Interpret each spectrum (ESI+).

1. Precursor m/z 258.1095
# Vs, above 70% of base peak
104.107 [C5H14NO+ (C3H7O5P lost)]
# M, 10-30%
154.969	258.109 [precursor]
# W, below 10%
62.982	86.096 [C5H12N+ (C3H9O6P lost)]	125.000 [C2H6O4P+ (C6H15NO2 lost)]	126.066	184.073 [C5H15NO4P+ (C3H6O2 lost)]	196.072
Assignment: Ion formula C8H21NO6P+; adduct and structure open. Likely class: Glycerophospholipids. Confidence 1.00. tR 20 s.

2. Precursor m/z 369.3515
# Vs, above 70% of base peak
369.351 [precursor]
# S, 30-70%
81.070 [C6H9+]	95.085 [C7H11+]	109.101 [C8H13+]	135.117 [C10H15+]	147.117 [C11H15+]	161.133 [C12H17+]
# M, 10-30%
57.070 [C4H9+]	83.086 [C6H11+]	93.070 [C7H9+]	97.101 [C7H13+]	111.117 [C8H15+]	121.101 [C9H13+]	133.101 [C10H13+]	149.133 [C11H17+]	175.148 [C13H19+ (C14H26 lost)]
# W, below 10%
71.086 [C5H11+]	259.243 [C19H31+ (C8H14 lost)]
Assignment: Ion formula C27H45+; adduct and structure open. Likely class: Steroids and steroid derivatives. Confidence 1.00. tR 7 s.

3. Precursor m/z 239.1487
# Vs, above 70% of base peak
89.060 [C4H9O2+ (C6H14O4 lost)]
# S, 30-70%
84.960	133.086 [C6H13O3+ (C4H10O3 lost)]
# M, 10-30%
95.085 [C7H11+ (C3H12O6 lost)]	234.962
# W, below 10%
57.070 [C4H9+ (C6H14O6 lost)]	71.086 [C5H11+ (C5H12O6 lost)]	90.977	120.887	215.920
Assignment: C10H23O6+; most likely C10H22O6 as [M+H]+. No structure assigned. Likely class: Organooxygen compounds. Confidence 0.95. tR 12 s.
Candidates for C10H22O6 [M+H]+, with the chance of each: pentaethylene glycol, OCCOCCOCCOCCOCCO 30% | none of these 70%

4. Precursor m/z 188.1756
# Vs, above 70% of base peak
72.081 [C4H10N+ (piece *CCCCN)]	100.076 [C5H10NO+ (piece *CCCNC(C)=O)]
# S, 30-70%
84.081 [C5H10N+ (C4H12N2O lost)]	130.086	171.149 [C9H19N2O+ (NH3 lost)]	188.176 [precursor]
# M, 10-30%
60.081	114.091 [C6H12NO+ (C3H10N2 lost)]	117.102 [C5H13N2O+ (piece *NCCCNC(C)=O)]	126.091
# W, below 10%
58.066 [C3H8N+ (C6H14N2O lost)]	112.112 [C7H14N+ (C2H8N2O lost)]	144.138	147.025
Assignment: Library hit: N1-Acetylspermidine; C9H21N3O; [M+H]+; CC(=O)NCCCNCCCCN. tR 17 s.

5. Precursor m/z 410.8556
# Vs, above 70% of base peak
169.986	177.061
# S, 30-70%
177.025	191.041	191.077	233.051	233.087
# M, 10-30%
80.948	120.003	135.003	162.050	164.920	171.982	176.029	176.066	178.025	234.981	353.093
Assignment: Not annotated. tR 18 s.

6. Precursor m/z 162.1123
# Vs, above 70% of base peak
162.112 [precursor]
# M, 10-30%
60.081 [C3H10N+ (C4H6O3 lost)]	103.039 [C4H7O3+ (C3H9N lost)]
# W, below 10%
85.028 [C4H5O2+ (C3H11NO lost)]	102.091 [C5H12NO+ (C2H4O2 lost)]
Assignment: Ion formula C7H16NO3+; adduct and structure open. Confidence 1.00. tR 15 s.

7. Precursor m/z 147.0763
# Vs, above 70% of base peak
84.044 [C4H6NO+ (CH5NO2 lost)]	130.050 [C5H8NO3+ (NH3 lost)]
# S, 30-70%
84.081
# M, 10-30%
130.086
# W, below 10%
87.044	101.071 [C4H9N2O+ (CH2O2 lost)]	102.055 [C4H8NO2+ (CH3NO lost)]	147.076 [precursor]
Assignment: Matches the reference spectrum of Glutamine. Formula C5H10N2O3, ion [M+H]+, structure NC(=O)CCC(N)C(=O)O. tR 19 s.

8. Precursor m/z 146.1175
# Vs, above 70% of base peak
84.044 [C4H6NO+ (C3H10O lost)]	84.081 [C5H10N+ (C2H6O2 lost)]	87.044 [C4H7O2+ (C3H9N lost)]	130.050	146.118 [precursor]
# S, 30-70%
60.081 [C3H10N+ (C4H6O2 lost)]	72.081 [C4H10N+ (C3H6O2 lost)]	130.086 [C6H12NO2+ (CH4 lost)]
# M, 10-30%
112.112
# W, below 10%
101.071	102.055 [C4H8NO2+ (C3H8 lost)]	129.139
Assignment: Ion formula C7H16NO2+; adduct and structure open. Confidence 1.00. tR 15 s.
